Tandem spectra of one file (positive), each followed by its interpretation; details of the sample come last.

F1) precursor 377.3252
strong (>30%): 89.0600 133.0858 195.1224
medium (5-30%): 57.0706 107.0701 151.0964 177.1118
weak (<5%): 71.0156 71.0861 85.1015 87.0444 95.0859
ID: C21H45O5+; most likely C21H44O5 as [M+H]+. No structure assigned. Class: Organooxygen compounds. Elutes at 0.1 min.
Candidates for C21H44O5 [M+H]+, with the chance of each: 2-[2-[2-(2-tridecoxyethoxy)ethoxy]ethoxy]ethanol, CCCCCCCCCCCCCOCCOCCOCCOCCO: 0.46; 2-[2-[2-[2-(11-methyldodecoxy)ethoxy]ethoxy]ethoxy]ethanol, CC(C)CCCCCCCCCCOCCOCCOCCOCCO: 0.03; not listed: 0.51
Fragment ions: m/z 57.0706 C4H9+; m/z 107.0701 C4H11O3+; m/z 151.0964 C6H15O4+; m/z 195.1224 C8H19O5+ loss of C13H26

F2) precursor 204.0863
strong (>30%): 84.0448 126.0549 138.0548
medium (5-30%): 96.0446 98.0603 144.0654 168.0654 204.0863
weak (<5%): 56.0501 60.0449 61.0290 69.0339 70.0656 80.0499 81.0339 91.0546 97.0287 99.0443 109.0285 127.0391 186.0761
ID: [M+H-H2O]+, C8H15NO6, CC(O)=NC1C(O)OC(CO)C(O)C1O, N-acetylglucosamine [level 2] Could also be N-Acetyl-D-Mannosamine (CC(=O)NC(C=O)C(O)C(O)C(O)CO). (Organic oxygen compounds / Organooxygen compounds). Elutes at 0.1 min.
Fragment ions: m/z 56.0501 C3H6N+ loss of C5H8O5; m/z 60.0449 C2H6NO+ loss of C6H8O4; m/z 61.0290 C2H5O2+ loss of C6H9NO3; m/z 69.0339 C4H5O+ loss of C4H9NO4; m/z 70.0656 C4H8N+ loss of C4H6O5; m/z 80.0499 C5H6N+ loss of C3H8O5; m/z 81.0339 C5H5O+ loss of C3H9NO4; m/z 84.0448 C4H6NO+ loss of C4H8O4; m/z 96.0446 C5H6NO+ loss of C3H8O4; m/z 97.0287 C5H5O2+ loss of C3H9NO3; m/z 98.0603 C5H8NO+ loss of C3H6O4; m/z 99.0443 C5H7O2+ loss of C3H7NO3; m/z 109.0285 C6H5O2+ loss of C2H9NO3; m/z 126.0549 C6H8NO2+ loss of C2H6O3; m/z 127.0391 C6H7O3+ loss of C2H7NO2; m/z 138.0548 C7H8NO2+ loss of CH6O3; m/z 144.0654 C6H10NO3+ loss of C2H4O2; m/z 168.0654 C8H10NO3+ loss of 2 H2O; m/z 186.0761 C8H12NO4+ loss of H2O; m/z 204.0863 C8H14NO5+ precursor

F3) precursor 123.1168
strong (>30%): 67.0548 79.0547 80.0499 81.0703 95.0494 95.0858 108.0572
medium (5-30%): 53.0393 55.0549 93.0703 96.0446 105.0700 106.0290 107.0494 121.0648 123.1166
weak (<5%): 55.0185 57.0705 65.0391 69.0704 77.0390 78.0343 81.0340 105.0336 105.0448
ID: The ion is C9H15+. Elutes at 0.1 min.
Fragment ions: m/z 53.0393 C4H5+ loss of C5H10; m/z 55.0549 C4H7+ loss of C5H8; m/z 67.0548 C5H7+ loss of C4H8; m/z 79.0547 C6H7+ loss of C3H8; m/z 81.0703 C6H9+ loss of C3H6; m/z 93.0703 C7H9+ loss of C2H6; m/z 95.0858 C7H11+ loss of C2H4; m/z 123.1166 C9H15+ precursor

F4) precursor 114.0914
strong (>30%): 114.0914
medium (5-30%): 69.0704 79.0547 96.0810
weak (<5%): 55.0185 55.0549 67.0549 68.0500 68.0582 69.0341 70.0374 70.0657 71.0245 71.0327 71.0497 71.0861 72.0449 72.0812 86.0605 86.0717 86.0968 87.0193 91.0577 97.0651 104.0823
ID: The ion is C6H12NO+. Elutes at 0.1 min.
Fragment ions: m/z 55.0185 C3H3O+ loss of C3H9N; m/z 55.0549 C4H7+ loss of C2H5NO; m/z 67.0549 C5H7+ loss of CH5NO; m/z 68.0500 C4H6N+ loss of C2H6O; m/z 69.0341 C4H5O+ loss of C2H7N; m/z 69.0704 C5H9+ loss of CH3NO; m/z 70.0657 C4H8N+ loss of C2H4O; m/z 71.0497 C4H7O+ loss of C2H5N; m/z 71.0861 C5H11+ loss of HNCO; m/z 72.0449 C3H6NO+ loss of C3H6; m/z 72.0812 C4H10N+ loss of C2H2O; m/z 79.0547 C6H7+ loss of H2O + NH3; m/z 86.0605 C4H8NO+ loss of C2H4; m/z 86.0968 C5H12N+ loss of CO; m/z 96.0810 C6H10N+ loss of H2O; m/z 97.0651 C6H9O+ loss of NH3; m/z 114.0914 C6H12NO+ precursor

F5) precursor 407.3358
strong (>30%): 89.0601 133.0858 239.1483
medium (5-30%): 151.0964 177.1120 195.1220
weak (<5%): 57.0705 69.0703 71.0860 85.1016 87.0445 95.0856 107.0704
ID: C22H46O6, seen as [M+H]+. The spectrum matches Laureth-5, CCCCCCCCCCCCOCCOCCOCCOCCOCCO (MSI level 2). Chain, branch and double-bond positions are not determined. Compound class: Organic oxygen compounds > Organooxygen compounds. Elutes at 0.1 min.
Fragment ions: m/z 57.0705 C4H9+; m/z 71.0860 C5H11+; m/z 85.1016 C6H13+; m/z 151.0964 C6H15O4+; m/z 195.1220 C8H19O5+; m/z 239.1483 C10H23O6+ loss of C12H24

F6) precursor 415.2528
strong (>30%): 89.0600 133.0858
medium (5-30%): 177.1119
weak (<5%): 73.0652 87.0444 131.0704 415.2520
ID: Nonaethylene glycol, OCCOCCOCCOCCOCCOCCOCCOCCOCCO or a close isomer (C18H38O10, [M+H]+). Class: Organooxygen compounds. Elutes at 0.1 min.
Candidates for C18H38O10 [M+H]+, with the chance of each: Nonaethylene glycol, OCCOCCOCCOCCOCCOCCOCCOCCOCCO: 0.46; not listed: 0.54
Fragment ions: m/z 87.0444 C4H7O2+; m/z 89.0600 C4H9O2+; m/z 415.2520 C18H39O10+ precursor

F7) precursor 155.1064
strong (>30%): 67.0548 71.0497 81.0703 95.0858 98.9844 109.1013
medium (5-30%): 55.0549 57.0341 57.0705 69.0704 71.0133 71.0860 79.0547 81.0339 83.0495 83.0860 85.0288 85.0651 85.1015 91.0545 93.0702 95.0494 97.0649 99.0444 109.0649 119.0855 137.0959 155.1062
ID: C9H15O2+; most likely C9H14O2 as [M+H]+. No structure assigned. Elutes at 0.1 min.
Fragment ions: m/z 55.0549 C4H7+ loss of C5H8O2; m/z 57.0341 C3H5O+ loss of C6H10O; m/z 57.0705 C4H9+ loss of C5H6O2; m/z 67.0548 C5H7+ loss of C4H8O2; m/z 69.0704 C5H9+ loss of C4H6O2; m/z 71.0133 C3H3O2+ loss of C6H12; m/z 71.0497 C4H7O+ loss of C5H8O; m/z 71.0860 C5H11+ loss of C4H4O2; m/z 79.0547 C6H7+ loss of C3H8O2; m/z 81.0339 C5H5O+ loss of C4H10O; m/z 81.0703 C6H9+ loss of C3H6O2; m/z 83.0495 C5H7O+ loss of C4H8O; m/z 83.0860 C6H11+ loss of C3H4O2; m/z 85.0288 C4H5O2+ loss of C5H10; m/z 85.0651 C5H9O+ loss of C4H6O; m/z 85.1015 C6H13+ loss of C3H2O2; m/z 91.0545 C7H7+ loss of C2H8O2; m/z 93.0702 C7H9+ loss of C2H6O2; m/z 95.0494 C6H7O+ loss of C3H8O; m/z 95.0858 C7H11+ loss of C2H4O2; m/z 97.0649 C6H9O+ loss of C3H6O; m/z 99.0444 C5H7O2+ loss of C4H8; m/z 109.0649 C7H9O+ loss of C2H6O; m/z 109.1013 C8H13+ loss of CH2O2; m/z 119.0855 C9H11+ loss of 2 H2O; m/z 137.0959 C9H13O+ loss of H2O; m/z 155.1062 C9H15O2+ precursor

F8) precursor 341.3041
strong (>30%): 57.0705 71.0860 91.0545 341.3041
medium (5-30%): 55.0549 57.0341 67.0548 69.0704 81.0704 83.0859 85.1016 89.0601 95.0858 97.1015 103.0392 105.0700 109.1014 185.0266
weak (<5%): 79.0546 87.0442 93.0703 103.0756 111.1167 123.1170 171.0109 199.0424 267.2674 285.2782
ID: The ion is C21H41O3+. Class: Glycerolipids. Elutes at 0.1 min.
Fragment ions: m/z 55.0549 C4H7+; m/z 57.0341 C3H5O+; m/z 57.0705 C4H9+; m/z 67.0548 C5H7+; m/z 69.0704 C5H9+; m/z 71.0860 C5H11+; m/z 79.0546 C6H7+; m/z 81.0704 C6H9+; m/z 83.0859 C6H11+; m/z 85.1016 C6H13+; m/z 91.0545 C7H7+; m/z 93.0703 C7H9+; m/z 95.0858 C7H11+; m/z 97.1015 C7H13+; m/z 103.0392 C4H7O3+; m/z 103.0756 C5H11O2+; m/z 105.0700 C8H9+; m/z 109.1014 C8H13+; m/z 111.1167 C8H15+; m/z 123.1170 C9H15+; m/z 285.2782 C18H37O2+ loss of C3H4O; m/z 341.3041 C21H41O3+ precursor

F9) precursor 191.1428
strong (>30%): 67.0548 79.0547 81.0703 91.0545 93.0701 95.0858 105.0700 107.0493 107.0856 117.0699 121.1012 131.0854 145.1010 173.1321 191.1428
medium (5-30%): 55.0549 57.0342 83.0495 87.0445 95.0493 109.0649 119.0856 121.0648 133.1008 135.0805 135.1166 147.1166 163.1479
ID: Level 3: related to the [M+H-2H2O]+ ion of Dihydrojasmonic Acid, CCCCCC1C(=O)CCC1CC(=O)O, with +CH2 (+14.0157 Da). 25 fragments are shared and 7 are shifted. Ion formula C13H19O+. Reads as one more CH2 (methylated form or homolog). The scaffold is a hypothesis. Elutes at 0.1 min.
Fragment ions: m/z 55.0549 C4H7+ loss of C9H12O; m/z 67.0548 C5H7+ loss of C8H12O; m/z 79.0547 C6H7+ loss of C7H12O; m/z 81.0703 C6H9+ loss of C7H10O; m/z 83.0495 C5H7O+ loss of C8H12; m/z 91.0545 C7H7+ loss of C6H12O; m/z 93.0701 C7H9+ loss of C6H10O; m/z 95.0493 C6H7O+ loss of C7H12; m/z 95.0858 C7H11+ loss of C6H8O; m/z 105.0700 C8H9+ loss of C5H10O; m/z 107.0493 C7H7O+ loss of C6H12; m/z 107.0856 C8H11+ loss of C5H8O; m/z 109.0649 C7H9O+ loss of C6H10; m/z 117.0699 C9H9+ loss of C4H10O; m/z 119.0856 C9H11+ loss of C4H8O; m/z 121.0648 C8H9O+ loss of C5H10; m/z 121.1012 C9H13+ loss of C4H6O; m/z 131.0854 C10H11+ loss of C3H8O; m/z 135.0805 C9H11O+ loss of C4H8; m/z 135.1166 C10H15+ loss of C3H4O; m/z 145.1010 C11H13+ loss of C2H6O; m/z 147.1166 C11H15+ loss of C2H4O; m/z 163.1479 C12H19+ loss of CO; m/z 173.1321 C13H17+ loss of H2O; m/z 191.1428 C13H19O+ precursor

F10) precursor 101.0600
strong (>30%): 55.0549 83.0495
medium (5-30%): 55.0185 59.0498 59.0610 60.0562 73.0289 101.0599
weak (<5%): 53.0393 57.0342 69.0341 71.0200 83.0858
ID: C5H9O2+; most likely C5H8O2 as [M+H]+. No structure assigned. Class: Lactones. Elutes at 0.1 min.
Candidates for C5H8O2 [M+H]+, with the chance of each: 5-valerolactone, O=C1CCCCO1: 0.48; pent-2-enoic acid, CCC=CC(=O)O: 0.09; 4-ethyloxetan-2-one, CCC1CC(=O)O1: 0.05; not listed: 0.38
Fragment ions: m/z 55.0185 C3H3O+ loss of C2H6O; m/z 55.0549 C4H7+ loss of CH2O2; m/z 57.0342 C3H5O+ loss of C2H4O; m/z 59.0498 C3H7O+ loss of C2H2O; m/z 73.0289 C3H5O2+ loss of C2H4; m/z 83.0495 C5H7O+ loss of H2O; m/z 101.0599 C5H9O2+ precursor

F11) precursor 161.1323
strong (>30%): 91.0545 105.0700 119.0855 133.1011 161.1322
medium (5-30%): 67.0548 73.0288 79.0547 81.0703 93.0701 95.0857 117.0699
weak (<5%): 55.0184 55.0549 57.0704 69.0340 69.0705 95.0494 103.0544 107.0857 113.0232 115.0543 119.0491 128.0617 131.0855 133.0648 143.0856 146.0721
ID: The ion is C12H17+. Possibly formed in the source. Elutes at 0.1 min.
Fragment ions: m/z 67.0548 C5H7+ loss of C7H10; m/z 79.0547 C6H7+ loss of C6H10; m/z 81.0703 C6H9+ loss of C6H8; m/z 91.0545 C7H7+ loss of C5H10; m/z 93.0701 C7H9+ loss of C5H8; m/z 95.0857 C7H11+ loss of C5H6; m/z 105.0700 C8H9+ loss of C4H8; m/z 117.0699 C9H9+ loss of C3H8; m/z 119.0855 C9H11+ loss of C3H6; m/z 161.1322 C12H17+ precursor

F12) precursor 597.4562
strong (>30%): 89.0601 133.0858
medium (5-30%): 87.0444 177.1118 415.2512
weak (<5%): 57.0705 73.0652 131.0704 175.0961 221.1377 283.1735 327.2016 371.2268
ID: C31H65O10+; most likely C31H64O10 as [M+H]+. No structure assigned. Elutes at 0.1 min.
Candidates for C31H64O10 [M+H]+, with the chance of each: CCCCCCCCCCCCCOCCOCCOCCOCCOCCOCCOCCOCCOCCO: 0.15; not listed: 0.85
Fragment ions: m/z 87.0444 C4H7O2+; m/z 89.0601 C4H9O2+

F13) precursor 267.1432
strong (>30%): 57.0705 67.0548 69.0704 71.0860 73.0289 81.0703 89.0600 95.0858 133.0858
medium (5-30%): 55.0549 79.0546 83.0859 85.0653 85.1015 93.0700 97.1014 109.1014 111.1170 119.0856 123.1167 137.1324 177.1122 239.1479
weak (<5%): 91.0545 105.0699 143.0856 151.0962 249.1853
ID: C11H23O7+; most likely C11H22O7 as [M+H]+. No structure assigned. Class: Carboxylic acids and derivatives. Elutes at 0.1 min.
Candidates for C11H22O7 [M+H]+, with the chance of each: O=COCCOCCOCCOCCOCCO (in silico): 0.20; not listed: 0.80
Fragment ions: m/z 55.0549 C4H7+; m/z 57.0705 C4H9+; m/z 67.0548 C5H7+; m/z 69.0704 C5H9+ loss of C6H14O7; m/z 71.0860 C5H11+ loss of C6H12O7; m/z 73.0289 C3H5O2+ loss of C8H18O5; m/z 79.0546 C6H7+ loss of C5H16O7; m/z 81.0703 C6H9+ loss of C5H14O7; m/z 83.0859 C6H11+ loss of C5H12O7; m/z 85.0653 C5H9O+ loss of C6H14O6; m/z 85.1015 C6H13+ loss of C5H10O7; m/z 89.0600 C4H9O2+ loss of C7H14O5; m/z 93.0700 C7H9+ loss of C4H14O7; m/z 95.0858 C7H11+ loss of C4H12O7; m/z 97.1014 C7H13+ loss of C4H10O7; m/z 109.1014 C8H13+ loss of C3H10O7; m/z 111.1170 C8H15+ loss of C3H8O7; m/z 119.0856 C9H11+ loss of C2H12O7; m/z 123.1167 C9H15+ loss of C2H8O7; m/z 137.1324 C10H17+ loss of CH6O7

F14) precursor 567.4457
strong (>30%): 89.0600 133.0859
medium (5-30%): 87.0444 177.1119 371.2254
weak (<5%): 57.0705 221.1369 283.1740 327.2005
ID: C30H63O9+; most likely C30H62O9 as [M+H]+. No structure assigned. Elutes at 0.1 min.
Candidates for C30H62O9 [M+H]+, with the chance of each: CCCCCCCCCCCCCCOCCOCCOCCOCCOCCOCCOCCOCCO: 0.30; not listed: 0.70
Fragment ions: m/z 87.0444 C4H7O2+; m/z 89.0600 C4H9O2+

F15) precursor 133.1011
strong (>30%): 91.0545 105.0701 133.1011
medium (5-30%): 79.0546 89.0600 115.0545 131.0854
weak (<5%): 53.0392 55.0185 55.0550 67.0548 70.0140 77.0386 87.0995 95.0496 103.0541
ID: The ion is C10H13+. Elutes at 0.2 min.
Fragment ions: m/z 55.0550 C4H7+ loss of C6H6; m/z 79.0546 C6H7+ loss of C4H6; m/z 91.0545 C7H7+ loss of C3H6; m/z 103.0541 C8H7+ loss of C2H6; m/z 105.0701 C8H9+ loss of C2H4

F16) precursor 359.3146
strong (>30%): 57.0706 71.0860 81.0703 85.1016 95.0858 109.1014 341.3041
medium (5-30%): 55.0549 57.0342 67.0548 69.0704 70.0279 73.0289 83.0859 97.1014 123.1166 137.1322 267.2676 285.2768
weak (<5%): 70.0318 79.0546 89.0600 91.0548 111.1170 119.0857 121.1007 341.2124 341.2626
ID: Lipid MG 18:0 (C21H42O4, [M+H]+), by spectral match. Branching and the place of the chain on the backbone are not determined. Belongs to monoacylglycerol. Elutes at 0.2 min.
Fragment ions: m/z 55.0549 C4H7+; m/z 57.0342 C3H5O+; m/z 57.0706 C4H9+; m/z 67.0548 C5H7+; m/z 69.0704 C5H9+; m/z 71.0860 C5H11+; m/z 79.0546 C6H7+; m/z 81.0703 C6H9+; m/z 83.0859 C6H11+; m/z 85.1016 C6H13+; m/z 95.0858 C7H11+; m/z 97.1014 C7H13+; m/z 109.1014 C8H13+; m/z 111.1170 C8H15+; m/z 119.0857 C9H11+; m/z 121.1007 C9H13+; m/z 123.1166 C9H15+; m/z 137.1322 C10H17+; m/z 341.3041 C21H41O3+ loss of H2O

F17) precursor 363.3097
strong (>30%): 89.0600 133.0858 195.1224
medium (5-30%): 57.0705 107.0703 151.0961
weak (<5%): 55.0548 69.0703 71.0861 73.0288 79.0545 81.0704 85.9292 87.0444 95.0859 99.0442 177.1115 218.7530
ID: C20H43O5+; most likely C20H42O5 as [M+H]+. No structure assigned. Class: Organooxygen compounds. Elutes at 0.2 min.
Candidates for C20H42O5 [M+H]+, with the chance of each: 3,6,9,12-Tetraoxatetracosan-1-ol, CCCCCCCCCCCCOCCOCCOCCOCCO: 0.30; 2-[2-[2-(2-dodecan-2-yloxyethoxy)ethoxy]ethoxy]ethanol, CCCCCCCCCCC(C)OCCOCCOCCOCCO: 0.08; not listed: 0.62
Fragment ions: m/z 57.0705 C4H9+; m/z 107.0703 C4H11O3+; m/z 151.0961 C6H15O4+; m/z 195.1224 C8H19O5+ loss of C12H24

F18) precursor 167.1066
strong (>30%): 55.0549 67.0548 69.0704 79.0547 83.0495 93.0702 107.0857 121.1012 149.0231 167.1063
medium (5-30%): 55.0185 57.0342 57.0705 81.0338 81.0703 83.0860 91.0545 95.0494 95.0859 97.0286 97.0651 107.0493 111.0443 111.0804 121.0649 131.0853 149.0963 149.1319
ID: The ion is C10H15O2+. Elutes at 0.2 min.
Fragment ions: m/z 55.0185 C3H3O+ loss of C7H12O; m/z 55.0549 C4H7+ loss of C6H8O2; m/z 57.0342 C3H5O+ loss of C7H10O; m/z 57.0705 C4H9+ loss of C6H6O2; m/z 67.0548 C5H7+ loss of C5H8O2; m/z 69.0704 C5H9+ loss of C5H6O2; m/z 79.0547 C6H7+ loss of C4H8O2; m/z 81.0338 C5H5O+ loss of C5H10O; m/z 81.0703 C6H9+ loss of C4H6O2; m/z 83.0495 C5H7O+ loss of C5H8O; m/z 83.0860 C6H11+ loss of C4H4O2; m/z 91.0545 C7H7+ loss of C3H8O2; m/z 93.0702 C7H9+ loss of C3H6O2; m/z 95.0494 C6H7O+ loss of C4H8O; m/z 95.0859 C7H11+ loss of C3H4O2; m/z 97.0286 C5H5O2+ loss of C5H10; m/z 97.0651 C6H9O+ loss of C4H6O; m/z 107.0493 C7H7O+ loss of C3H8O; m/z 107.0857 C8H11+ loss of C2H4O2; m/z 111.0443 C6H7O2+ loss of C4H8; m/z 111.0804 C7H11O+ loss of C3H4O; m/z 121.0649 C8H9O+ loss of C2H6O; m/z 121.1012 C9H13+ loss of CH2O2; m/z 131.0853 C10H11+ loss of 2 H2O; m/z 149.0963 C10H13O+ loss of H2O; m/z 167.1063 C10H15O2+ precursor

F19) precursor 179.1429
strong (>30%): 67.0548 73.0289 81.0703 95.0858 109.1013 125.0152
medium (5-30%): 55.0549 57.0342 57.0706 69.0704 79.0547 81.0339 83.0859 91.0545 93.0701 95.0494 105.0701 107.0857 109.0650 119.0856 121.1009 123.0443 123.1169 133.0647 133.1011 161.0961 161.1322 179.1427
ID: The ion is C12H19O+. Possibly formed in the source. Elutes at 0.2 min.
Fragment ions: m/z 55.0549 C4H7+ loss of C8H12O; m/z 57.0342 C3H5O+ loss of C9H14; m/z 57.0706 C4H9+ loss of C8H10O; m/z 67.0548 C5H7+ loss of C7H12O; m/z 69.0704 C5H9+ loss of C7H10O; m/z 79.0547 C6H7+ loss of C6H12O; m/z 81.0339 C5H5O+ loss of C7H14; m/z 81.0703 C6H9+ loss of C6H10O; m/z 83.0859 C6H11+ loss of C6H8O; m/z 91.0545 C7H7+ loss of C5H12O; m/z 93.0701 C7H9+ loss of C5H10O; m/z 95.0494 C6H7O+ loss of C6H12; m/z 95.0858 C7H11+ loss of C5H8O; m/z 105.0701 C8H9+ loss of C4H10O; m/z 107.0857 C8H11+ loss of C4H8O; m/z 109.0650 C7H9O+ loss of C5H10; m/z 109.1013 C8H13+ loss of C4H6O; m/z 119.0856 C9H11+ loss of C3H8O; m/z 121.1009 C9H13+ loss of C3H6O; m/z 123.1169 C9H15+ loss of C3H4O; m/z 161.1322 C12H17+ loss of H2O; m/z 179.1427 C12H19O+ precursor

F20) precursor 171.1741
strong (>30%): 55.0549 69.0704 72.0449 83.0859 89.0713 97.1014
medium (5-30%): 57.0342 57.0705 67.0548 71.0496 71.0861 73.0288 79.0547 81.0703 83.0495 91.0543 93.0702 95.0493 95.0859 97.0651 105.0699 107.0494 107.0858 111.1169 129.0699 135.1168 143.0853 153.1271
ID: C11H23O+; most likely C11H22O as [M+H]+. No structure assigned. Elutes at 0.2 min.
Fragment ions: m/z 55.0549 C4H7+ loss of C7H16O; m/z 57.0342 C3H5O+ loss of C8H18; m/z 57.0705 C4H9+ loss of C7H14O; m/z 67.0548 C5H7+ loss of C6H16O; m/z 69.0704 C5H9+ loss of C6H14O; m/z 71.0496 C4H7O+ loss of C7H16; m/z 71.0861 C5H11+ loss of C6H12O; m/z 81.0703 C6H9+ loss of C5H14O; m/z 83.0859 C6H11+ loss of C5H12O; m/z 97.1014 C7H13+ loss of C4H10O; m/z 111.1169 C8H15+ loss of C3H8O

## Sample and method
Sample origin: Mus musculus infected with Trypanosoma cruzi
MS platform: q-exactive plus
Sample: material: left ventricle, inner wall; treatment: Trypanosoma cruzi infection; health: chronic Chagas disease
Project: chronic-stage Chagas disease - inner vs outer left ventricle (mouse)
